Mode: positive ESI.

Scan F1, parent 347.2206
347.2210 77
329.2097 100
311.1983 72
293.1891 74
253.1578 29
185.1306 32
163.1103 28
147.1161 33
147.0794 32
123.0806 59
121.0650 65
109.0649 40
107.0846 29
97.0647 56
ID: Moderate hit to Corticosterone, CC12CCC(=O)C=C1CCC1C2C(O)CC2(C)C(C(=O)CO)CCC12; C21H30O4 as [M+H]+. The formula is firmer than the structure. Belongs to Lipids and lipid-like molecules / Steroids and steroid derivatives.
Peaks: 97.0647 = C6H9O+; 107.0846 = C8H11+; 109.0649 = C7H9O+; 121.0650 = C8H9O+; 123.0806 = C8H11O+; 147.0794 = C10H11O+; 147.1161 = C11H15+; 163.1103 = C11H15O+; 185.1306 = C14H17+; 253.1578 = C18H21O+ loss of C3H10O3; 293.1891 = C21H25O+ loss of 3 H2O; 311.1983 = C21H27O2+ loss of 2 H2O; 329.2097 = C21H29O3+ loss of H2O; 347.2210 = C21H31O4+ (precursor)

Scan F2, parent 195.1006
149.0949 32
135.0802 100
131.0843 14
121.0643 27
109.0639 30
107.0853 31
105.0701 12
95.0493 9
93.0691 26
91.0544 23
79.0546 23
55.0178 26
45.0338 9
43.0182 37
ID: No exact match. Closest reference: Dihydroactinidiolide, CC1(C)CCCC2(C)OC(=O)C=C12 ([M+H]+ 181.1223), shifted by +13.9793 (+O -H2). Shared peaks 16, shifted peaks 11. Ion C11H15O3+, neutral C11H14O3. The scaffold is a hypothesis.
Peaks: 43.0182 = C2H3O+; 55.0178 = C3H3O+; 79.0546 = C6H7+; 91.0544 = C7H7+; 93.0691 = C7H9+; 95.0493 = C6H7O+; 105.0701 = C8H9+ loss of C3H6O3; 107.0853 = C8H11+ loss of C3H4O3; 109.0639 = C7H9O+ loss of C4H6O2; 121.0643 = C8H9O+ loss of C3H6O2; 135.0802 = C9H11O+ loss of C2H4O2; 149.0949 = C10H13O+ loss of CH2O2

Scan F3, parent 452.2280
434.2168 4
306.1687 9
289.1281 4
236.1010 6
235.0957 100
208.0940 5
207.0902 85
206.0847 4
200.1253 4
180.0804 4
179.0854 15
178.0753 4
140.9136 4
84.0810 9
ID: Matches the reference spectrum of Valeryl-4-hydroxyvalsartan. Formula C24H29N5O4, ion [M+H]+, structure CC(O)CCC(=O)N(Cc1ccc(-c2ccccc2-c2nn[nH]n2)cc1)C(C(=O)O)C(C)C. Class: Organic acids and derivatives > Carboxylic acids and derivatives.
Peaks: 84.0810 = C5H10N+; 179.0854 = C14H11+; 180.0804 = C13H10N+; 207.0902 = C14H11N2+; 434.2168 = C24H28N5O3+ loss of H2O

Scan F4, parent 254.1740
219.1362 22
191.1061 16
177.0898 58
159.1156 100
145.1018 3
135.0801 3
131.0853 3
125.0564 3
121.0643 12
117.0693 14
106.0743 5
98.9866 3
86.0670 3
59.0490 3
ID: C14H24NO3+; most likely C14H20O3 as [M+NH4]+. No structure assigned. Likely class: Prenol lipids. Confidence 0.95.
Peaks: 117.0693 = C9H9+; 121.0643 = C8H9O+; 159.1156 = C12H15+ loss of C2H9NO3; 177.0898 = C11H13O2+ loss of C3H11NO; 191.1061 = C12H15O2+ loss of C2H9NO; 219.1362 = C14H19O2+ loss of H2O + NH3

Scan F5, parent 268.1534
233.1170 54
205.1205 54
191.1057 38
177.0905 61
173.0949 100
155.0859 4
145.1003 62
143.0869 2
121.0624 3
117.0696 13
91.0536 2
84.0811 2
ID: C14H22NO4+; most likely C14H18O4 as [M+NH4]+. No structure assigned. Confidence 1.00.
Peaks: 117.0696 = C9H9+; 145.1003 = C11H13+; 173.0949 = C12H13O+ loss of C2H9NO3; 177.0905 = C11H13O2+ loss of C3H9NO2; 191.1057 = C12H15O2+ loss of C2H7NO2; 205.1205 = C13H17O2+ loss of CH5NO2; 233.1170 = C14H17O3+ loss of H2O + NH3
Candidates for C14H18O4 [M+NH4]+, with the chance of each: 20% COC(=O)C(C)c1ccc(CC(C)C(=O)O)cc1 (in silico); 80% not listed

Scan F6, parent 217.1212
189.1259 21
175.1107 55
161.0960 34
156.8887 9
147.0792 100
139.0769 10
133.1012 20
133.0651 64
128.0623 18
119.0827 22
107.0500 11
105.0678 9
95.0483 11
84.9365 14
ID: The ion is C14H17O2+. Confidence 0.99.
Peaks: 95.0483 = C6H7O+; 107.0500 = C7H7O+; 133.0651 = C9H9O+ loss of C5H8O; 133.1012 = C10H13+ loss of C4H4O2; 147.0792 = C10H11O+ loss of C4H6O; 161.0960 = C11H13O+ loss of C3H4O; 175.1107 = C12H15O+ loss of C2H2O; 189.1259 = C13H17O+ loss of CO

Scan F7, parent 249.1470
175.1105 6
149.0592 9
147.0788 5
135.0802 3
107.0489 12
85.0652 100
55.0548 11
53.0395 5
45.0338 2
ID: The ion is C15H21O3+. Confidence 1.00.
Peaks: 53.0395 = C4H5+; 55.0548 = C4H7+; 85.0652 = C5H9O+; 107.0489 = C7H7O+; 147.0788 = C10H11O+; 149.0592 = C9H9O2+; 175.1105 = C12H15O+ loss of C3H6O2
Candidates for C15H20O3 [M+H]+, with the chance of each: 8% 1-(4-ethoxyphenyl)-2-(1-methoxycyclobutyl)ethanone, CCOc1ccc(C(=O)CC2(OC)CCC2)cc1; 5% 1-(4-ethoxyphenyl)-2-(oxan-2-yl)ethanone, CCOc1ccc(C(=O)CC2CCCCO2)cc1; 87% not listed

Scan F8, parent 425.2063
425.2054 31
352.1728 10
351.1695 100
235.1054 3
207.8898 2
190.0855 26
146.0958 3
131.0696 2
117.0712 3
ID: Formula C24H28N2O5, ion [M+H]+. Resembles benazepril (CCOC(=O)C(CCc1ccccc1)NC1CCc2ccccc2N(CC(=O)O)C1=O) but not peak for peak; possibly an isomer. (Organic acids and derivatives / Carboxylic acids and derivatives).
Peaks: 131.0696 = C6H11O3+; 146.0958 = C10H12N+; 190.0855 = C11H12NO2+; 235.1054 = C12H15N2O3+; 351.1695 = C21H23N2O3+ loss of C3H6O2; 425.2054 = C24H29N2O5+ (precursor)

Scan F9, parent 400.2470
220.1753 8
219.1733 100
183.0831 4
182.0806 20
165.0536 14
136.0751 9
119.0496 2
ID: C24H34NO4+; most likely C24H33NO4 as [M+H]+. No structure assigned. Likely class: Carboxylic acids and derivatives. Confidence 0.98.
Peaks: 136.0751 = C8H10NO+; 165.0536 = C9H9O3+; 182.0806 = C9H12NO3+; 219.1733 = C15H23O+
Candidates for C24H33NO4 [M+H]+, with the chance of each: 21% CC(C)(C)c1cc(CNC(Cc2ccc(O)cc2)C(=O)O)cc(C(C)(C)C)c1O (in silico); 79% not listed

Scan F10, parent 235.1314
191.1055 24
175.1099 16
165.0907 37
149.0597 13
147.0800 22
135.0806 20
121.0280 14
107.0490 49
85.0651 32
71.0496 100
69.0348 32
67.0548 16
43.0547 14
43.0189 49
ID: C14H19O3+; most likely C14H18O3 as [M+H]+. No structure assigned. Confidence 0.95.
Peaks: 43.0189 = C2H3O+; 43.0547 = C3H7+; 67.0548 = C5H7+; 69.0348 = C4H5O+; 71.0496 = C4H7O+; 85.0651 = C5H9O+; 107.0490 = C7H7O+; 121.0280 = C7H5O2+; 135.0806 = C9H11O+; 147.0800 = C10H11O+ loss of C4H8O2; 149.0597 = C9H9O2+ loss of C5H10O; 165.0907 = C10H13O2+ loss of C4H6O; 175.1099 = C12H15O+ loss of C2H4O2; 191.1055 = C12H15O2+ loss of C2H4O

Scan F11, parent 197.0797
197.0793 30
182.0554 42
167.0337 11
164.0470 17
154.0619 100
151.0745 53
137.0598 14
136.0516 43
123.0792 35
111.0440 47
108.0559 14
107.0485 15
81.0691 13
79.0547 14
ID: C10H13O4+; most likely C10H12O4 as [M+H]+. No structure assigned. Confidence 0.98.
Peaks: 79.0547 = C6H7+; 81.0691 = C6H9+; 107.0485 = C7H7O+ loss of C3H6O3; 111.0440 = C6H7O2+ loss of C4H6O2; 123.0792 = C8H11O+ loss of C2H2O3; 137.0598 = C8H9O2+ loss of C2H4O2; 151.0745 = C9H11O2+ loss of CH2O2; 167.0337 = C8H7O4+ loss of C2H6; 197.0793 = C10H13O4+ (precursor)
Candidates for C10H12O4 [M+H]+, with the chance of each: 7% 2,6-dimethoxy-3,5-dimethylcyclohexa-2,5-diene-1,4-dione, COC1=C(C)C(=O)C(C)=C(OC)C1=O; 4% 4,5-dimethoxy-3,6-dimethylcyclohexa-3,5-diene-1,2-dione, COC1=C(C)C(=O)C(=O)C(C)=C1OC; 89% not listed

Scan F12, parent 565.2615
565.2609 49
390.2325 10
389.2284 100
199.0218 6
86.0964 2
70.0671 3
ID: C27H42NaO11+; most likely C27H42O11 as [M+Na]+. No structure assigned. Likely class: Steroids and steroid derivatives. Confidence 0.99.
Peaks: 389.2284 = C21H34NaO5+; 565.2609 = C27H42NaO11+ (precursor)
Candidates for C27H42O11 [M+Na]+, with the chance of each: 21% Cortolone-3-glucuronide, CC12CC(OC3OC(C(=O)O)C(O)C(O)C3O)CCC1CCC1C2C(=O)CC2(C)C1CCC2(O)C(O)CO; 11% CC12CCC(O)CC1CCC1C2C(O)CC2(C)C1CCC2(O)C(=O)COC1OC(C(=O)O)C(O)C(O)C1O; 8% CC12CCC(OC3OC(C(=O)O)C(O)C(O)C3O)CC1CCC1C2C(O)CC2(C)C1CCC2(O)C(=O)CO; 5% CC12CC(=O)C(OC3OC(C(=O)O)C(O)C(O)C3O)CC1CCC1C2C(O)CC2(C)C1CCC2(O)CCO; 55% not listed

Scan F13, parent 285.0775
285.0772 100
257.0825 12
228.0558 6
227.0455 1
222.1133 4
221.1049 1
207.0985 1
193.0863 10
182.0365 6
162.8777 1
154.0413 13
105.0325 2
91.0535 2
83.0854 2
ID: C16H14ClN2O+; most likely C16H13ClN2O as [M+H]+. No structure assigned. Likely class: Benzodiazepines. Confidence 0.96.
Peaks: 91.0535 = C7H7+; 105.0325 = C7H5O+; 154.0413 = C8H9ClN+; 182.0365 = C9H9ClNO+; 221.1049 = C15H13N2+ loss of CHClO; 228.0558 = C14H11ClN+ loss of C2H3NO; 257.0825 = C15H14ClN2+ loss of CO; 285.0772 = C16H14ClN2O+ (precursor)

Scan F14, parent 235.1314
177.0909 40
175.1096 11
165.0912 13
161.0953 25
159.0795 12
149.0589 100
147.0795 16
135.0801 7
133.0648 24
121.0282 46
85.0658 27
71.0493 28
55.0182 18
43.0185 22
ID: C14H19O3+; most likely C14H18O3 as [M+H]+. No structure assigned. Likely class: Organooxygen compounds. Confidence 0.94.
Peaks: 43.0185 = C2H3O+; 55.0182 = C3H3O+; 71.0493 = C4H7O+; 85.0658 = C5H9O+; 121.0282 = C7H5O2+; 133.0648 = C9H9O+; 135.0801 = C9H11O+; 147.0795 = C10H11O+ loss of C4H8O2; 149.0589 = C9H9O2+ loss of C5H10O; 159.0795 = C11H11O+ loss of C3H8O2; 161.0953 = C11H13O+ loss of C3H6O2; 165.0912 = C10H13O2+ loss of C4H6O; 177.0909 = C11H13O2+ loss of C3H6O
Candidates for C14H18O3 [M+H]+, with the chance of each: 47% 1-(4-ethoxyphenyl)hexane-1,5-dione, CCOc1ccc(C(=O)CCCC(C)=O)cc1; 53% not listed

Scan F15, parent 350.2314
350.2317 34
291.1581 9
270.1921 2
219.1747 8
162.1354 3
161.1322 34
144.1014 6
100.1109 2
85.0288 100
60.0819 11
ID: C20H32NO4+; most likely C20H31NO4 as [M+H]+. No structure assigned. Likely class: Fatty Acyls. Confidence 0.76.
Peaks: 60.0819 = C3H10N+; 85.0288 = C4H5O2+; 144.1014 = C7H14NO2+; 161.1322 = C12H17+; 219.1747 = C15H23O+; 291.1581 = C17H23O4+ loss of C3H9N; 350.2317 = C20H32NO4+ (precursor)
Candidates for C20H31NO4 [M+H]+, with the chance of each: 15% CC(C)Cc1ccc(C(C)C(=O)OC(CC(=O)[O-])C[N+](C)(C)C)cc1 (in silico); 85% not listed

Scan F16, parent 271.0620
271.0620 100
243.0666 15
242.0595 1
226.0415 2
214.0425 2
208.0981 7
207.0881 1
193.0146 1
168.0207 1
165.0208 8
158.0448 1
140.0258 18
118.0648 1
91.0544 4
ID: C15H12ClN2O+; most likely C15H11ClN2O as [M+H]+. No structure assigned. Confidence 0.76.
Peaks: 91.0544 = C7H7+; 118.0648 = C8H8N+; 140.0258 = C7H7ClN+; 165.0208 = C8H6ClN2+; 168.0207 = C8H7ClNO+; 193.0146 = C9H6ClN2O+ loss of C6H6; 214.0425 = C13H9ClN+ loss of C2H3NO; 226.0415 = C14H9ClN+ loss of CH3NO; 243.0666 = C14H12ClN2+ loss of CO; 271.0620 = C15H12ClN2O+ (precursor)

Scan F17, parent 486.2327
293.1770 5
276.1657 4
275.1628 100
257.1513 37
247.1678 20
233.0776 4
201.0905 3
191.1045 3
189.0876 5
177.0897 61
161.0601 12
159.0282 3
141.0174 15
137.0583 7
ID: C23H36NO10+; most likely C23H32O10 as [M+NH4]+. No structure assigned. Confidence 0.97.
Peaks: 137.0583 = C8H9O2+; 141.0174 = C6H5O4+; 161.0601 = C10H9O2+; 177.0897 = C11H13O2+; 247.1678 = C16H23O2+; 257.1513 = C17H21O2+; 275.1628 = C17H23O3+

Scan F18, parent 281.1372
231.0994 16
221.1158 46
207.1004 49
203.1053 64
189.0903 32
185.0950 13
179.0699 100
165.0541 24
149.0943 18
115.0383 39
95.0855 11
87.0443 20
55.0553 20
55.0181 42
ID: The ion is C15H21O5+. Confidence 0.99.
Peaks: 55.0181 = C3H3O+; 55.0553 = C4H7+; 87.0443 = C4H7O2+; 95.0855 = C7H11+; 115.0383 = C5H7O3+; 149.0943 = C10H13O+; 165.0541 = C9H9O3+; 179.0699 = C10H11O3+; 185.0950 = C13H13O+ loss of C2H8O4; 189.0903 = C12H13O2+ loss of C3H8O3; 203.1053 = C13H15O2+ loss of C2H6O3; 207.1004 = C12H15O3+ loss of C3H6O2; 221.1158 = C13H17O3+ loss of C2H4O2; 231.0994 = C14H15O3+ loss of CH6O2

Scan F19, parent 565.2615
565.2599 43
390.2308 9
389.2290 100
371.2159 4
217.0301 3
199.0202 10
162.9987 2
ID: C27H42NaO11+; most likely C27H42O11 as [M+Na]+. No structure assigned. Likely class: Steroids and steroid derivatives. Confidence 0.98.
Peaks: 199.0202 = C6H8NaO6+; 371.2159 = C21H32NaO4+; 389.2290 = C21H34NaO5+; 565.2599 = C27H42NaO11+ (precursor)
Candidates for C27H42O11 [M+Na]+, with the chance of each: 45% Cortolone-3-glucuronide, CC12CC(OC3OC(C(=O)O)C(O)C(O)C3O)CCC1CCC1C2C(=O)CC2(C)C1CCC2(O)C(O)CO; 15% CC12CCC(O)CC1CCC1C2C(O)CC2(C)C1CCC2(O)C(=O)COC1OC(C(=O)O)C(O)C(O)C1O; 12% CC12CCC(OC3OC(C(=O)O)C(O)C(O)C3O)CC1CCC1C2C(O)CC2(C)C1CCC2(O)C(=O)CO; 3% CC(=O)C1CCC2C3CCC4CC(O)(OC5OC(C(=O)O)C(O)C(O)C5O)C(O)(O)CC4(C)C3CCC12C; 25% not listed

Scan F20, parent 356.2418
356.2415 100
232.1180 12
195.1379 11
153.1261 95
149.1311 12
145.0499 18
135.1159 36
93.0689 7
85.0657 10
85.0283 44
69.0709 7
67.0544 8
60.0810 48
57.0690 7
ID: Level 3: CAR 12:2;O | C19H33NO5 | [M+H]+.
Peaks: 57.0690 = C4H9+; 60.0810 = C3H10N+; 67.0544 = C5H7+; 69.0709 = C5H9+; 85.0283 = C4H5O2+; 85.0657 = C5H9O+; 93.0689 = C7H9+; 135.1159 = C10H15+; 145.0499 = C6H9O4+; 149.1311 = C11H17+; 153.1261 = C10H17O+; 195.1379 = C12H19O2+; 232.1180 = C10H18NO5+; 356.2415 = C19H34NO5+ (precursor)

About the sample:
Organism or sample type: Homo sapiens
Instrument: 6545 Q-TOF LC/MS
Study: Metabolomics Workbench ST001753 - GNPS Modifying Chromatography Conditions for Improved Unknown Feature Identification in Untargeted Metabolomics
